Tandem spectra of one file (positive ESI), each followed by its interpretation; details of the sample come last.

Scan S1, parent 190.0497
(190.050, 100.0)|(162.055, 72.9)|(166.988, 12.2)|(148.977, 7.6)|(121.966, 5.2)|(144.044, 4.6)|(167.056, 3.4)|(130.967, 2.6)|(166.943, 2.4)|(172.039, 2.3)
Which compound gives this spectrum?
Likely formula C10H7NO3 ([M+H]+, ion C10H8NO3+). It comes off at 9.7 min.
Peaks: m/z 144.044 C9H6NO+ loss of CH2O2; m/z 162.055 C9H8NO2+ loss of CO; m/z 190.050 C10H8NO3+ (precursor)
Ranked candidates for C10H7NO3 [M+H]+: Kynurenic acid, O=C(O)c1cc(=O)c2ccccc2[nH]1, p=36%; 8-hydroxy-2-quinolinecarboxylic acid, O=C(O)c1ccc2cccc(O)c2n1, p=21%; none of these, p=43%

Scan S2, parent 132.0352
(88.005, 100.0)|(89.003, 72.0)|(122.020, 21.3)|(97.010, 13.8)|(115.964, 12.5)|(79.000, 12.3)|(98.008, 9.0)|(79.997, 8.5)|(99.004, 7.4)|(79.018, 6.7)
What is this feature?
No annotation. It comes off at 9.7 min.

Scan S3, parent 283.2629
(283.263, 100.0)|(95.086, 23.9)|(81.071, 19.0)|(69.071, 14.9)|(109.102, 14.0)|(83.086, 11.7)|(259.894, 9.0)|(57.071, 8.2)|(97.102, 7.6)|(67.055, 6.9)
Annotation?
Likely formula C18H34O2 ([M+H]+, ion C18H35O2+). It comes off at 9.7 min.
Peaks: m/z 57.071 C4H9+; m/z 67.055 C5H7+; m/z 69.071 C5H9+; m/z 81.071 C6H9+; m/z 83.086 C6H11+; m/z 95.086 C7H11+; m/z 97.102 C7H13+; m/z 109.102 C8H13+; m/z 283.263 C18H35O2+ (precursor)

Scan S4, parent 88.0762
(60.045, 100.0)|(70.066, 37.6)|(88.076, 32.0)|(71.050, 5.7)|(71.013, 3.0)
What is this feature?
Likely formula C4H9NO ([M+H]+, ion C4H10NO+). It comes off at 9.8 min.
Peaks: m/z 60.045 C2H6NO+ loss of C2H4; m/z 70.066 C4H8N+ loss of H2O; m/z 71.050 C4H7O+ loss of NH3; m/z 88.076 C4H10NO+ (precursor)
Ranked candidates for C4H9NO [M+H]+: N-ethylacetamide, CCNC(C)=O, p=43%; 3-methylazetidin-2-ol, CC1CNC1O, p=6%; 1-methylazetidin-2-ol, CN1CCC1O, p=6%; 2-methylazetidin-2-ol, CC1(O)CCN1, p=4%; none of these, p=41%

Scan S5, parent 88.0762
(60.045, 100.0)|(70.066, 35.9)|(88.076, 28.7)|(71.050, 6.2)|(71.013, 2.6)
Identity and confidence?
Likely formula C4H9NO ([M+H]+, ion C4H10NO+). It comes off at 10.0 min.
Peaks: m/z 60.045 C2H6NO+ loss of C2H4; m/z 70.066 C4H8N+ loss of H2O; m/z 71.050 C4H7O+ loss of NH3; m/z 88.076 C4H10NO+ (precursor)
Ranked candidates for C4H9NO [M+H]+: N-ethylacetamide, CCNC(C)=O, p=43%; 3-methylazetidin-2-ol, CC1CNC1O, p=6%; 1-methylazetidin-2-ol, CN1CCC1O, p=6%; 2-methylazetidin-2-ol, CC1(O)CCN1, p=4%; none of these, p=41%

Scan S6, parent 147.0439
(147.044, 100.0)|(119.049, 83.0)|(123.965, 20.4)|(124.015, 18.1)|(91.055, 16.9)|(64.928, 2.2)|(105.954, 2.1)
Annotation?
Composition C9H7O2+; not identified further. May be an in-source fragment. It comes off at 10.1 min.
Peaks: m/z 91.055 C7H7+ loss of C2O2; m/z 119.049 C8H7O+ loss of CO; m/z 147.044 C9H7O2+ (precursor)

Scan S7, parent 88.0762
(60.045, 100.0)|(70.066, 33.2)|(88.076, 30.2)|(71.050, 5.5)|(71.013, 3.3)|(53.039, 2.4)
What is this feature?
Likely formula C4H9NO ([M+H]+, ion C4H10NO+). It comes off at 10.1 min.
Peaks: m/z 60.045 C2H6NO+ loss of C2H4; m/z 70.066 C4H8N+ loss of H2O; m/z 71.050 C4H7O+ loss of NH3; m/z 88.076 C4H10NO+ (precursor)
Ranked candidates for C4H9NO [M+H]+: N-ethylacetamide, CCNC(C)=O, p=43%; 3-methylazetidin-2-ol, CC1CNC1O, p=6%; 1-methylazetidin-2-ol, CN1CCC1O, p=6%; 2-methylazetidin-2-ol, CC1(O)CCN1, p=4%; none of these, p=41%

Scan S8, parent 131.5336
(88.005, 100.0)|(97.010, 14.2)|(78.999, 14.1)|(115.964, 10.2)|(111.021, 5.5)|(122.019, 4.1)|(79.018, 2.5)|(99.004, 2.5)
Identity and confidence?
No confident match or formula. It comes off at 10.3 min.

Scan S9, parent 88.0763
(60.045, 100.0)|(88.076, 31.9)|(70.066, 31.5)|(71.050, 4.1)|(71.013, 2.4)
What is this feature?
Likely formula C4H9NO ([M+H]+, ion C4H10NO+). It comes off at 10.3 min.
Peaks: m/z 60.045 C2H6NO+ loss of C2H4; m/z 70.066 C4H8N+ loss of H2O; m/z 71.050 C4H7O+ loss of NH3; m/z 88.076 C4H10NO+ (precursor)
Ranked candidates for C4H9NO [M+H]+: N-ethylacetamide, CCNC(C)=O, p=43%; 3-methylazetidin-2-ol, CC1CNC1O, p=6%; 1-methylazetidin-2-ol, CN1CCC1O, p=6%; 2-methylazetidin-2-ol, CC1(O)CCN1, p=4%; none of these, p=41%

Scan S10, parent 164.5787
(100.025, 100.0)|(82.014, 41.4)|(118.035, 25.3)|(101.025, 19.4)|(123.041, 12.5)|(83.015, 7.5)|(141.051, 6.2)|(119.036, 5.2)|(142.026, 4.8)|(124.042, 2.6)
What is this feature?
No annotation. It comes off at 10.3 min.

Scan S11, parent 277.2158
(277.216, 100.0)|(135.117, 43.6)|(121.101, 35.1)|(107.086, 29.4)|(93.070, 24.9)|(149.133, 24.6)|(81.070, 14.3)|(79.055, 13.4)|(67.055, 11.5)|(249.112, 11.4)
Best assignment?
Composition C18H29O2+; not identified further. Likely class: Fatty Acyls. It comes off at 10.4 min.
Peaks: m/z 67.055 C5H7+; m/z 79.055 C6H7+; m/z 81.070 C6H9+; m/z 93.070 C7H9+; m/z 107.086 C8H11+; m/z 121.101 C9H13+; m/z 135.117 C10H15+; m/z 149.133 C11H17+; m/z 277.216 C18H29O2+ (precursor)

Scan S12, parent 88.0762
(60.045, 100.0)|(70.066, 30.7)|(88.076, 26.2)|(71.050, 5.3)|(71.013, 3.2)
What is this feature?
Likely formula C4H9NO ([M+H]+, ion C4H10NO+). It comes off at 10.5 min.
Peaks: m/z 60.045 C2H6NO+ loss of C2H4; m/z 70.066 C4H8N+ loss of H2O; m/z 71.050 C4H7O+ loss of NH3; m/z 88.076 C4H10NO+ (precursor)
Ranked candidates for C4H9NO [M+H]+: N-ethylacetamide, CCNC(C)=O, p=43%; 3-methylazetidin-2-ol, CC1CNC1O, p=6%; 1-methylazetidin-2-ol, CN1CCC1O, p=6%; 2-methylazetidin-2-ol, CC1(O)CCN1, p=4%; none of these, p=41%

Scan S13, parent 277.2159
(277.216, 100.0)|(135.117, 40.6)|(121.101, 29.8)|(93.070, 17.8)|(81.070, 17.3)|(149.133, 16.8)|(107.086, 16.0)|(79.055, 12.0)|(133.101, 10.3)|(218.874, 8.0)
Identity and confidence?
Composition C18H29O2+; not identified further. Likely class: Fatty Acyls. It comes off at 10.6 min.
Peaks: m/z 79.055 C6H7+; m/z 81.070 C6H9+; m/z 93.070 C7H9+; m/z 107.086 C8H11+; m/z 121.101 C9H13+; m/z 133.101 C10H13+; m/z 135.117 C10H15+; m/z 149.133 C11H17+; m/z 277.216 C18H29O2+ (precursor)

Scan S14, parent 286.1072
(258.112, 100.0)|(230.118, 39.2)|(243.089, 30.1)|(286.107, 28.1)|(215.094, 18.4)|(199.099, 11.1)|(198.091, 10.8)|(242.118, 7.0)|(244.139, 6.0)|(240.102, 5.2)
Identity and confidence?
Likely formula C16H15NO4 ([M+H]+, ion C16H16NO4+). It comes off at 10.8 min.
Peaks: m/z 198.091 C13H12NO+ loss of C3H4O3; m/z 199.099 C13H13NO+•; m/z 215.094 C13H13NO2+•; m/z 230.118 C14H16NO2+ loss of C2O2; m/z 240.102 C15H14NO2+ loss of CH2O2; m/z 242.118 C15H16NO2+ loss of CO2; m/z 243.089 C14H13NO3+•; m/z 258.112 C15H16NO3+ loss of CO; m/z 286.107 C16H16NO4+ (precursor)
Ranked candidates for C16H15NO4 [M+H]+: Carbazomycin F, COc1ccc2[nH]c3c(C=O)c(C)c(OC)c(O)c3c2c1, p=13%; none of these, p=87%

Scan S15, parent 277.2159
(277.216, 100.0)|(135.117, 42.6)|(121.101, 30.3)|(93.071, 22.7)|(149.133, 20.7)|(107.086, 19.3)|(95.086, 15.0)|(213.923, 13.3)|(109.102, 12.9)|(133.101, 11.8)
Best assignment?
Composition C18H29O2+; not identified further. Likely class: Fatty Acyls. It comes off at 10.9 min.
Peaks: m/z 93.071 C7H9+; m/z 95.086 C7H11+; m/z 107.086 C8H11+; m/z 109.102 C8H13+; m/z 121.101 C9H13+; m/z 133.101 C10H13+; m/z 135.117 C10H15+; m/z 149.133 C11H17+; m/z 277.216 C18H29O2+ (precursor)

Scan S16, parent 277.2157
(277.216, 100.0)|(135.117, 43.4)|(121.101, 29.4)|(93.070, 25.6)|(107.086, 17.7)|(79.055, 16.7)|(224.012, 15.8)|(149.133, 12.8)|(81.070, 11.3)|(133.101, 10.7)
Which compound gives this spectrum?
Composition C18H29O2+; not identified further. Likely class: Fatty Acyls. It comes off at 11.1 min.
Peaks: m/z 79.055 C6H7+; m/z 81.070 C6H9+; m/z 93.070 C7H9+; m/z 107.086 C8H11+; m/z 121.101 C9H13+; m/z 133.101 C10H13+; m/z 135.117 C10H15+; m/z 149.133 C11H17+; m/z 277.216 C18H29O2+ (precursor)

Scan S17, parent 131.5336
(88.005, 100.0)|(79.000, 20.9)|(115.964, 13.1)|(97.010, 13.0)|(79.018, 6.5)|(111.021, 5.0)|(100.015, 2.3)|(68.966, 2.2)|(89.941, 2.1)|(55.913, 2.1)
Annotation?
No annotation. It comes off at 11.1 min.

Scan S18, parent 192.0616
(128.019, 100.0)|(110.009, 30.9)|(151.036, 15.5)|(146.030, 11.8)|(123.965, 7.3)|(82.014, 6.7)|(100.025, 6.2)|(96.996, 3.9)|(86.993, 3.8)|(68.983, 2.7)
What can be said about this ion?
Unassigned. It comes off at 11.3 min.

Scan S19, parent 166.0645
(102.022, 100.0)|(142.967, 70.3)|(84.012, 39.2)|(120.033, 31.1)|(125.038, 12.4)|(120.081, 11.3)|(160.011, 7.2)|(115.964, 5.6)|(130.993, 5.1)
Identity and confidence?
Not annotated. It comes off at 11.5 min.

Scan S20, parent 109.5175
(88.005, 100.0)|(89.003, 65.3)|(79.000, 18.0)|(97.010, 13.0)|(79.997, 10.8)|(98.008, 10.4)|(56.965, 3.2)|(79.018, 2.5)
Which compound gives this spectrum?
No confident match or formula. It comes off at 11.5 min.

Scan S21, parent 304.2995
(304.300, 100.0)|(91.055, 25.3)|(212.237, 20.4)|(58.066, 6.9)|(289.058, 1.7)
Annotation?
[M]+ of C21H38N: Benzododecinium, CCCCCCCCCCCC[N+](C)(C)Cc1ccccc1, or an isomer much like it. Likely class: Benzene and substituted derivatives. It comes off at 11.5 min.
Peaks: m/z 58.066 C3H8N+; m/z 91.055 C7H7+; m/z 212.237 C14H30N+ loss of C7H8; m/z 304.300 C21H38N+ (precursor)
Ranked candidates for C21H38N [M]+: Benzododecinium, CCCCCCCCCCCC[N+](C)(C)Cc1ccccc1, p=96%; none of these, p=4%

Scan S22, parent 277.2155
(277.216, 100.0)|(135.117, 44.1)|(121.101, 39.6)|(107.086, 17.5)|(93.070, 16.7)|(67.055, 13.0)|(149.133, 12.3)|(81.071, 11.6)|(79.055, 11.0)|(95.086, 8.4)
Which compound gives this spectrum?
Composition C18H29O2+; not identified further. Likely class: Fatty Acyls. It comes off at 11.5 min.
Peaks: m/z 67.055 C5H7+; m/z 79.055 C6H7+; m/z 81.071 C6H9+; m/z 93.070 C7H9+; m/z 95.086 C7H11+; m/z 107.086 C8H11+; m/z 121.101 C9H13+; m/z 135.117 C10H15+; m/z 149.133 C11H17+; m/z 277.216 C18H29O2+ (precursor)

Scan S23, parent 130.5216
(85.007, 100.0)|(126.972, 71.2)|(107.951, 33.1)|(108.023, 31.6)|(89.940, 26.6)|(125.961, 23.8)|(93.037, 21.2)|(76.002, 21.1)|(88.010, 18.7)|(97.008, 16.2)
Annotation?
Not annotated. It comes off at 11.6 min.

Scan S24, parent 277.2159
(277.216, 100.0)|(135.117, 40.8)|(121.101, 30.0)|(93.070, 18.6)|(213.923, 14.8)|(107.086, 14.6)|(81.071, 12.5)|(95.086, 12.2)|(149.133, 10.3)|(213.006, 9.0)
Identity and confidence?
Composition C18H29O2+; not identified further. It comes off at 11.9 min.
Peaks: m/z 81.071 C6H9+; m/z 93.070 C7H9+; m/z 95.086 C7H11+; m/z 107.086 C8H11+; m/z 121.101 C9H13+; m/z 135.117 C10H15+; m/z 149.133 C11H17+; m/z 277.216 C18H29O2+ (precursor)

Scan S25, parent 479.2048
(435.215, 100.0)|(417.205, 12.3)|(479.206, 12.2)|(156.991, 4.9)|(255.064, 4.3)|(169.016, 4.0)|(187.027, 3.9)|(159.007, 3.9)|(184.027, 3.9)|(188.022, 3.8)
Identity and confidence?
No annotation. It comes off at 12.1 min.

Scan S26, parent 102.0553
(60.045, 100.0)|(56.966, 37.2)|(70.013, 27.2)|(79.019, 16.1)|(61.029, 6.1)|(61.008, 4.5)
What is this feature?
Composition C4H8NO2+; not identified further. It comes off at 12.2 min.
Peaks: m/z 60.045 C2H6NO+ loss of C2H2O; m/z 61.029 C2H5O2+ loss of C2H3N

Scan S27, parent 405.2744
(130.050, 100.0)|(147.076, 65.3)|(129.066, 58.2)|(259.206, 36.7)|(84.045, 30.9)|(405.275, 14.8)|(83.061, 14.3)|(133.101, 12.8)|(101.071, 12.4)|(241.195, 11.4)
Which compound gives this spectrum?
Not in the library, but it fragments like FA 20:3 amide of glutamine offset by -30.0470 = -C2H6. Formula C23H36N2O4, [M+H]+. The formula is firmer than the structure. It comes off at 12.3 min.
Peaks: m/z 83.061 C4H7N2+; m/z 84.045 C4H6NO+; m/z 101.071 C4H9N2O+; m/z 129.066 C5H9N2O2+; m/z 130.050 C5H8NO3+; m/z 133.101 C10H13+; m/z 147.076 C5H11N2O3+; m/z 241.195 C18H25+; m/z 259.206 C18H27O+; m/z 405.275 C23H37N2O4+ (precursor)

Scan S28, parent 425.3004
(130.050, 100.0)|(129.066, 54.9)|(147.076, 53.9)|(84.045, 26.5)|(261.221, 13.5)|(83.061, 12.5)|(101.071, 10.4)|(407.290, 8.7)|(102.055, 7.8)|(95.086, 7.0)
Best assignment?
Likely formula C23H40N2O5 ([M+H]+, ion C23H41N2O5+). It comes off at 12.4 min.
Peaks: m/z 83.061 C4H7N2+; m/z 84.045 C4H6NO+; m/z 95.086 C7H11+; m/z 101.071 C4H9N2O+; m/z 102.055 C4H8NO2+; m/z 129.066 C5H9N2O2+; m/z 130.050 C5H8NO3+; m/z 147.076 C5H11N2O3+; m/z 261.221 C18H29O+; m/z 407.290 C23H39N2O4+ loss of H2O

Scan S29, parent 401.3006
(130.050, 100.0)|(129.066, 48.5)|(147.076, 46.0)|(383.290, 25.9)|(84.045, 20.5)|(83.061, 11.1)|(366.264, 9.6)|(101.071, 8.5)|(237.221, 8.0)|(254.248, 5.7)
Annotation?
Likely formula C21H40N2O5 ([M+H]+, ion C21H41N2O5+). Likely class: Carboxylic acids and derivatives. It comes off at 12.4 min.
Peaks: m/z 83.061 C4H7N2+; m/z 84.045 C4H6NO+; m/z 101.071 C4H9N2O+; m/z 129.066 C5H9N2O2+; m/z 130.050 C5H8NO3+; m/z 147.076 C5H11N2O3+; m/z 237.221 C16H29O+; m/z 254.248 C16H32NO+; m/z 366.264 C21H36NO4+ loss of H2O + NH3; m/z 383.290 C21H39N2O4+ loss of H2O
Ranked candidates for C21H40N2O5 [M+H]+: CCCCCCCCC(O)CCCCCCC(=O)NC(CCC(N)=O)C(=O)O (in silico), p=9%; 3-hydroxyhexadecanoyl glutamine, CCCCCCCCCCCCCC(O)CC(=O)NC(CCC(N)=O)C(=O)O (in silico), p=7%; NC(=O)CCC(NC(=O)CCCCCCCCCCCCCCCO)C(=O)O (in silico), p=5%; none of these, p=79%

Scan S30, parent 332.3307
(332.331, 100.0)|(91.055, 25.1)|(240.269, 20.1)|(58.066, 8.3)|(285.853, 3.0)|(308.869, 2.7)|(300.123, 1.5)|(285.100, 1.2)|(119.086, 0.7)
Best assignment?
[M]+ of C23H42N: Benzyl-dimethyl-tetradecylammonium, CCCCCCCCCCCCCC[N+](C)(C)Cc1ccccc1, or an isomer much like it. Likely class: Benzene and substituted derivatives. It comes off at 12.5 min.
Peaks: m/z 58.066 C3H8N+; m/z 91.055 C7H7+; m/z 240.269 C16H34N+ loss of C7H8; m/z 332.331 C23H42N+ (precursor)
Ranked candidates for C23H42N [M]+: Benzyl-dimethyl-tetradecylammonium, CCCCCCCCCCCCCC[N+](C)(C)Cc1ccccc1, p=95%; none of these, p=5%

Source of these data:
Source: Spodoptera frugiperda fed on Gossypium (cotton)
Instrument: Q Exactive
Preparation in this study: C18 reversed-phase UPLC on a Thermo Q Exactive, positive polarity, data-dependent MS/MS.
Material: larval midgut content
Method: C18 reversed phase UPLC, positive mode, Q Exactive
Dataset: Massive Cotton pos gutcontent faeces
